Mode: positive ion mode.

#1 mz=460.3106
443.2917;5 | 191.1278;4 (C9H19O4+) | 177.1123;15 (C8H17O4+) | 147.1017;8 (C7H15O3+)
133.0860;67 (C6H13O3+) | 131.0704;3 | 117.0547;29 (C5H9O3+) | 103.0754;6 (C5H11O2+)
89.0598;100 (C4H9O2+) | 87.0442;9 (C4H7O2+)
What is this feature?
C20H46NO10+; most likely C20H42O10 as [M+NH4]+. No structure assigned. Elutes at 281 s.
Chance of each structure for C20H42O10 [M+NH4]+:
- CC(O)COC(C)COCCOCCOCCOCCOCCOCCOCCO (in silico): 0.09
- CC(CO)OCC(C)OCCOCCOCCOCCOCCOCCOCCO (in silico): 0.06
- other: 0.85

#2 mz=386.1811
369.1554;21 (C18H25O8+ (loss of NH3)) | 351.1448;45 (C18H23O7+ (loss of H2O + NH3)) | 351.1071;17 | 333.1342;31 (C18H21O6+ (loss of 2 H2O + NH3))
323.1498;15 (C17H23O6+ (loss of CH5NO2)) | 305.1392;26 (C17H21O5+ (loss of CH7NO3)) | 287.1284;20 (C17H19O4+ (loss of CH9NO4)) | 227.1756;47
117.0547;18 (C5H9O3+) | 114.0914;100
What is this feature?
Ion formula C18H28NO8+; adduct and structure open. Elutes at 274 s.

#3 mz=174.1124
174.1128;100 (C8H16NO3+ precursor) | 156.1199;15 | 142.0961;6 | 130.1228;73 (C7H16NO+ (loss of CO2))
129.1006;7 | 128.1434;7 | 128.0975;6 | 127.1213;5
112.1121;36 (C7H14N+ (loss of CH2O3)) | 95.0856;6 (C7H11+ (loss of CH5NO3))
What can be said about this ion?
Ion formula C8H16NO3+; adduct and structure open. Possibly formed in the source. Elutes at 287 s.

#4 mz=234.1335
217.1072;100 (C10H17O5+ (loss of NH3)) | 199.0964;7 (C10H15O4+ (loss of H2O + NH3)) | 173.0809;51 (C8H13O4+ (loss of C2H7NO)) | 172.1420;1
155.0703;34 (C8H11O3+ (loss of C2H9NO2)) | 129.0546;8 (C6H9O3+) | 111.0441;21 (C6H7O2+) | 101.0597;4 (C5H9O2+)
89.0597;3 | 83.0492;3
What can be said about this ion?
Ion formula C10H20NO5+; adduct and structure open. Elutes at 282 s.

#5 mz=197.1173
197.1172;93 (C11H17O3+ precursor) | 179.1067;100 (C11H15O2+ (loss of H2O)) | 161.0962;29 (C11H13O+ (loss of 2 H2O)) | 137.0961;8 (C9H13O+ (loss of C2H4O2))
135.1168;52 (C10H15+ (loss of CH2O3)) | 133.1012;35 (C10H13+ (loss of CH2O2 + H2O)) | 123.0805;8 (C8H11O+ (loss of C3H6O2)) | 119.0856;17 (C9H11+ (loss of C2H6O3))
107.0856;35 (C8H11+ (loss of C3H6O3)) | 93.0699;12 (C7H9+)
Annotation?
C11H16O3, seen as [M+H]+. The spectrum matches Loliolide, CC1(C)CC(O)CC2(C)OC(=O)C=C12 (MSI level 2). Compound class: Organoheterocyclic compounds / Benzofurans. Elutes at 299 s.

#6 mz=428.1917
411.1654;47 (C20H27O9+ (loss of NH3)) | 393.1554;100 (C20H25O8+ (loss of H2O + NH3)) | 393.1156;35 | 375.1445;79 (C20H23O7+ (loss of 2 H2O + NH3))
365.1606;36 (C19H25O7+ (loss of CH5NO2)) | 357.1334;37 (C20H21O6+ (loss of H9NO3)) | 347.1496;71 (C19H23O6+ (loss of CH7NO3)) | 347.1121;32 (C18H19O7+ (loss of C2H11NO2))
329.1388;59 (C19H21O5+ (loss of CH9NO4)) | 301.1440;35 (C18H21O4+)
What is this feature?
C20H30NO9+; most likely C20H26O9 as [M+NH4]+. No structure assigned. Elutes at 292 s.

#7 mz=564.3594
547.3328;8 (C24H51O13+ (loss of NH3)) | 283.1755;2 | 221.1386;3 (C10H21O5+ from *CCOCCOCCOCCOCCO) | 177.1123;19 (C8H17O4+ from *CCOCCOCCOCCO)
175.0967;2 (C8H15O4+) | 133.0860;69 (C6H13O3+ from *CCOCCOCCO) | 131.0704;4 (C6H11O3+) | 107.0704;2
89.0598;100 (C4H9O2+ from *CCOCCO) | 87.0442;11 (C4H7O2+)
Best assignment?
Level 2: dodecaethylene glycol | C24H50O13 | [M+NH4]+ | OCCOCCOCCOCCOCCOCCOCCOCCOCCOCCOCCOCCO. Class: Organooxygen compounds. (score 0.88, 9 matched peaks). Elutes at 274 s.

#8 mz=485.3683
485.3704;100 (C25H49N4O5+ precursor) | 453.3479;4 | 259.2018;6 (C13H27N2O3+) | 242.1754;5 (C13H24NO3+)
227.1757;6 (C12H23N2O2+) | 210.1491;26 (C12H20NO2+) | 209.1649;15 (C12H21N2O+) | 182.1538;6 (C11H20NO+)
114.0915;5 (C6H12NO+) | 100.1121;38 (C6H14N+)
Which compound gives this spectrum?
C25H49N4O5+; most likely C25H48N4O5 as [M+H]+. No structure assigned. Class: Carboxylic acids and derivatives. Elutes at 275 s.

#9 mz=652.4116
635.3860;5 (C28H59O15+ (loss of NH3)) | 283.1751;1 | 221.1385;3 (C10H21O5+) | 177.1122;18 (C8H17O4+)
175.0966;3 (C8H15O4+) | 133.0860;67 (C6H13O3+) | 131.0703;5 (C6H11O3+) | 117.0910;2 (C6H13O2+)
89.0598;100 (C4H9O2+) | 87.0442;15 (C4H7O2+)
Annotation?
Tentative: HO-PEG14-OH (C28H58O15, [M+NH4]+), OCCOCCOCCOCCOCCOCCOCCOCCOCCOCCOCCOCCOCCOCCO, or a close isomer. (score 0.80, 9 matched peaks). Elutes at 290 s.

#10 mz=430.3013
395.1713;12 | 395.1330;14 | 377.1602;12 | 377.1221;10
349.1281;12 | 177.1123;11 (C8H17O4+) | 147.1017;18 (C7H15O3+) | 133.0860;65 (C6H13O3+)
103.0754;18 (C5H11O2+) | 89.0598;100 (C4H9O2+)
Best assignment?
C19H44NO9+; most likely C19H40O9 as [M+NH4]+. No structure assigned. Class: Organooxygen compounds. Elutes at 303 s.

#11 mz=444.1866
409.1527;19 | 391.1801;8 | 391.1414;14 | 363.1470;13
345.1359;11 | 133.0860;15 (C6H13O3+) | 131.0704;15 (C6H11O3+) | 113.0598;18 (C6H9O2+)
89.0598;23 (C4H9O2+) | 87.0442;100 (C4H7O2+)
Which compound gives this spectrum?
C20H30NO10+; most likely C20H26O10 as [M+NH4]+. No structure assigned. Elutes at 294 s.

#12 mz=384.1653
367.1770;31 | 367.1389;77 (C18H23O8+ (loss of NH3)) | 349.1655;62 | 349.1282;100 (C18H21O7+ (loss of H2O + NH3))
331.1545;48 | 331.1176;51 (C18H19O6+ (loss of 2 H2O + NH3)) | 321.1337;53 (C17H21O6+ (loss of CH5NO2)) | 303.1593;35
303.1230;62 (C17H19O5+ (loss of CH7NO3)) | 257.1174;30 (C16H17O3+)
What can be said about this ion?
C18H26NO8+; most likely C18H22O8 as [M+NH4]+. No structure assigned. Elutes at 292 s.

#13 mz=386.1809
369.1556;50 (C18H25O8+ (loss of NH3)) | 351.1450;100 (C18H23O7+ (loss of H2O + NH3)) | 333.1709;35 | 333.1342;66 (C18H21O6+ (loss of 2 H2O + NH3))
323.1499;35 (C17H23O6+ (loss of CH5NO2)) | 315.1235;25 (C18H19O5+ (loss of H9NO3)) | 305.1395;64 (C17H21O5+ (loss of CH7NO3)) | 291.1235;24 (C16H19O5+ (loss of C2H9NO3))
287.1288;42 (C17H19O4+ (loss of CH9NO4)) | 259.1338;27 (C16H19O3+)
Identity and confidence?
C18H28NO8+; most likely C18H24O8 as [M+NH4]+. No structure assigned. Elutes at 302 s.

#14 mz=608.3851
591.3588;5 | 230.1754;7 | 221.1382;3 (C10H21O5+) | 177.1122;19 (C8H17O4+)
175.0969;3 | 174.1125;5 | 133.0860;68 (C6H13O3+) | 131.0705;4
89.0598;100 (C4H9O2+) | 87.0442;13 (C4H7O2+)
Best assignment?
Level 3: C26H54O14 | [M+NH4]+ | HO-PEG13-OH or isomer | OCCOCCOCCOCCOCCOCCOCCOCCOCCOCCOCCOCCOCCO. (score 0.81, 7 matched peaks). Elutes at 284 s.

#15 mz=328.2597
328.2588;22 (C17H34N3O3+ precursor) | 311.1500;8 | 311.1136;5 | 293.1394;11
275.1288;7 | 244.2022;7 (C12H26N3O2+ (loss of C5H8O)) | 228.1597;5 (C12H22NO3+) | 227.1756;14 (C12H23N2O2+)
131.1180;8 (C6H15N2O+) | 114.0915;100 (C6H12NO+)
Best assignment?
C17H34N3O3+; most likely C17H33N3O3 as [M+H]+. No structure assigned. Class: Fatty Acyls. Elutes at 293 s.

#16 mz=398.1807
381.1552;70 (C19H25O8+ (loss of NH3)) | 363.1815;26 | 363.1442;100 (C19H23O7+ (loss of H2O + NH3)) | 345.1706;29
345.1335;58 (C19H21O6+ (loss of 2 H2O + NH3)) | 335.1493;40 (C18H23O6+ (loss of CH5NO2)) | 317.1386;63 (C18H21O5+ (loss of CH7NO3)) | 299.1281;42 (C18H19O4+ (loss of CH9NO4))
289.1436;25 (C17H21O4+) | 271.1331;29 (C17H19O3+)
What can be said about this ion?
C19H28NO8+; most likely C19H24O8 as [M+NH4]+. No structure assigned. Elutes at 292 s.

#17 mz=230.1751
230.1750;35 (C12H24NO3+ precursor) | 174.1124;100 (C8H16NO3+ (loss of C4H8)) | 130.1226;33 (C7H16NO+) | 112.1120;29 (C7H14N+)
95.0855;2 | 84.0808;2
Annotation?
Ion formula C12H24NO3+; adduct and structure open. Class: Piperidines. Elutes at 275 s.

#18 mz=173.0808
173.0812;100 (C8H13O4+ precursor) | 155.1166;22 | 155.0704;52 (C8H11O3+ (loss of H2O)) | 144.0558;28
129.0546;35 (C6H9O3+ (loss of C2H4O)) | 112.1023;21 | 111.0441;43 (C6H7O2+ (loss of C2H6O2)) | 101.0598;28 (C5H9O2+ (loss of C3H4O2))
87.0627;15 | 83.0493;24 (C5H7O+ (loss of C3H6O3))
What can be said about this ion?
Ion formula C8H13O4+; adduct and structure open. Possibly formed in the source. Elutes at 283 s.

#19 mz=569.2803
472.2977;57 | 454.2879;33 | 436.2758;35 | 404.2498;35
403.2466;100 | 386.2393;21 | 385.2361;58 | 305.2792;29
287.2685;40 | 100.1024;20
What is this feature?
Unassigned. Elutes at 277 s.

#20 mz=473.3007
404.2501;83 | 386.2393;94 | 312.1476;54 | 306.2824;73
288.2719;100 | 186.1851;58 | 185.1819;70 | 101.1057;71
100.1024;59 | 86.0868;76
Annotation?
No confident match or formula. Elutes at 273 s.

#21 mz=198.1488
198.1487;51 (C11H20NO2+ precursor) | 180.1383;12 (C11H18NO+ (loss of H2O)) | 170.1541;100 (C10H20NO+ (loss of CO)) | 166.0862;3
152.1434;5 (C10H18N+ (loss of CH2O2)) | 152.1066;3 | 138.0911;4 (C8H12NO+ (loss of C3H8O)) | 124.0758;3
88.1122;10 (C5H14N+) | 85.0649;5 (C5H9O+)
Identity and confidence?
Ion formula C11H20NO2+; adduct and structure open. Elutes at 289 s.

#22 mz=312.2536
312.2529;22 (C18H34NO3+ precursor) | 295.2117;4 | 295.1176;5 | 294.2430;45 (C18H32NO2+ (loss of H2O))
277.1435;4 | 276.2325;50 (C18H30NO+ (loss of 2 H2O)) | 186.1490;100 (C10H20NO2+) | 168.1384;19 (C10H18NO+)
138.1278;4 | 103.0754;11 (C5H11O2+)
Identity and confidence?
C18H34NO3+; most likely C18H33NO3 as [M+H]+. No structure assigned. Elutes at 298 s.

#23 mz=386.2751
369.2438;26 | 351.1444;21 | 337.2122;14 | 333.1337;16
210.1490;71 (C12H20NO2+) | 182.1541;17 (C11H20NO+) | 147.1016;29 (C7H15O3+) | 133.0860;51 (C6H13O3+)
103.0754;30 (C5H11O2+) | 89.0598;100 (C4H9O2+)
What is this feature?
Ion formula C17H40NO8+; adduct and structure open. Elutes at 287 s.

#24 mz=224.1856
207.1593;42 (C10H23O4+ (loss of NH3)) | 206.1538;4 | 206.1168;3 | 189.1494;4 (C10H21O3+ (loss of H2O + NH3))
178.1216;3 | 164.1048;2 | 131.1067;100 (C7H15O2+ (loss of C3H11NO2)) | 117.0911;12 (C6H13O2+)
102.0813;2 | 99.0804;1
What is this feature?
C10H26NO4+; most likely C10H22O4 as [M+NH4]+. No structure assigned. Class: Organooxygen compounds. Elutes at 287 s.
Chance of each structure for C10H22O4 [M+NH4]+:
- COCC(C)OCC(C)OCC(C)O: 0.08
- 3-[3-(3-methoxypropoxy)propoxy]propan-1-ol, COCCCOCCCOCCCO: 0.07
- 1-[1-(2-methoxypropoxy)propan-2-yloxy]propan-2-ol, COC(C)COCC(C)OCC(C)O: 0.07
- 1-[2-(2-methoxypropoxy)propoxy]propan-2-ol, COC(C)COC(C)COCC(C)O: 0.03
- other: 0.75

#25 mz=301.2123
301.2152;26 (C15H29N2O4+ precursor) | 283.1204;26 | 269.1862;61 (C14H25N2O3+ (loss of CH4O)) | 265.1100;26
252.0739;14 | 228.1597;14 (C12H22NO3+ (loss of C3H7NO)) | 210.1491;23 (C12H20NO2+ (loss of C3H9NO2)) | 159.1494;25 (C8H19N2O+)
142.1228;100 (C8H16NO+) | 100.1121;47 (C6H14N+)
Best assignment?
C15H29N2O4+; most likely C15H28N2O4 as [M+H]+. No structure assigned. Class: Fatty Acyls. Elutes at 296 s.
Chance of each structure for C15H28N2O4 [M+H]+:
- CC(=O)NCCCCCCNC(=O)CCCCCC(=O)O (in silico): 0.06
- COC(=O)CCCCC(=O)NCCCCCCNC(C)=O (in silico): 0.06
- other: 0.88

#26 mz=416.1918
381.1550;100 (C19H25O8+ (loss of H2O + NH3)) | 381.1165;43 | 363.1441;86 (C19H23O7+ (loss of 2 H2O + NH3)) | 353.1596;42 (C18H25O7+ (loss of CH5NO2))
345.1333;39 (C19H21O6+ (loss of H9NO3)) | 335.1493;72 (C18H23O6+ (loss of CH7NO3)) | 335.1123;37 (C17H19O7+ (loss of C2H11NO2)) | 321.1335;38 (C17H21O6+ (loss of C2H9NO3))
317.1386;63 (C18H21O5+ (loss of CH9NO4)) | 303.1230;37 (C17H19O5+)
What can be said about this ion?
C19H30NO9+; most likely C19H26O9 as [M+NH4]+. No structure assigned. Elutes at 303 s.

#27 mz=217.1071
217.1072;69 (C10H17O5+ precursor) | 199.0965;9 (C10H15O4+ (loss of H2O)) | 173.0810;94 (C8H13O4+ (loss of C2H4O)) | 155.0704;100 (C8H11O3+ (loss of C2H6O2))
129.0546;26 (C6H9O3+ (loss of C4H8O2)) | 127.0754;6 (C7H11O2+ (loss of C3H6O3)) | 111.0441;57 (C6H7O2+) | 101.0598;18 (C5H9O2+)
89.0598;9 (C4H9O2+) | 83.0493;17 (C5H7O+)
Identity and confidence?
Ion formula C10H17O5+; adduct and structure open. Elutes at 285 s.

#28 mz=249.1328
232.1102;70 | 217.1079;47 (C10H17O5+ (loss of CH4O)) | 204.1154;45 | 187.0967;50 (C9H15O4+ (loss of C2H6O2))
161.0811;53 (C7H13O4+ (loss of C4H8O2)) | 155.0704;48 (C8H11O3+ (loss of C3H10O3)) | 143.0704;50 (C7H11O3+) | 129.0546;62 (C6H9O3+)
115.0754;83 (C6H11O2+) | 111.0441;100 (C6H7O2+)
What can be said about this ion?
C11H21O6+; most likely C11H20O6 as [M+H]+. No structure assigned. Elutes at 294 s.
Chance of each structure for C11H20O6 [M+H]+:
- 6-O-[2-(2-hydroxyethoxy)ethyl] 1-O-methyl hexanedioate, COC(=O)CCCCC(=O)OCCOCCO (in silico): 0.13
- O=C(O)CCCCCC(=O)OCCOCCO (in silico): 0.04
- other: 0.83

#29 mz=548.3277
191.1279;3 | 177.1123;17 (C8H17O4+) | 161.0809;3 | 147.1017;6 (C7H15O3+)
133.0860;65 (C6H13O3+) | 131.0704;4 (C6H11O3+) | 117.0547;34 (C5H9O3+) | 103.0754;5 (C5H11O2+)
89.0598;100 (C4H9O2+) | 87.0442;14 (C4H7O2+)
What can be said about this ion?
C23H50NO13+; most likely C23H46O13 as [M+NH4]+. No structure assigned. Elutes at 303 s.
Chance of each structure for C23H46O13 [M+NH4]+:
- O=C(O)CCOCCOCCOCCOCCOCCOCCOCCOCCOCCOCCO: 0.20
- COC(=O)COCCOCCOCCOCCOCCOCCOCCOCCOCCOCCO: 0.12
- O=COCCOCCOCCOCCOCCOCCOCCOCCOCCOCCOCCO (in silico): 0.11
- other: 0.57

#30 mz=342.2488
325.2223;31 (C15H33O7+ (loss of NH3)) | 325.1286;16 | 307.1178;18 | 279.1230;10
191.1278;11 | 147.1017;50 (C7H15O3+) | 133.0860;38 (C6H13O3+) | 103.0754;54 (C5H11O2+)
101.0598;12 (C5H9O2+) | 89.0598;100 (C4H9O2+)
What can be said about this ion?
C15H36NO7+; most likely C15H32O7 as [M+NH4]+. No structure assigned. Class: Organooxygen compounds. Elutes at 273 s.

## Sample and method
Source given for the study: environmental samples
Mass spectrometer: Q Exactive
Study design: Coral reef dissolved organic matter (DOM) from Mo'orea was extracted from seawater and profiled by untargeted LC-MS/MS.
Setting: coral reef, Mo'orea
Method: Q Exactive LC-MS/MS, PPL extract
Material: seawater DOM (PPL extract)
Dataset: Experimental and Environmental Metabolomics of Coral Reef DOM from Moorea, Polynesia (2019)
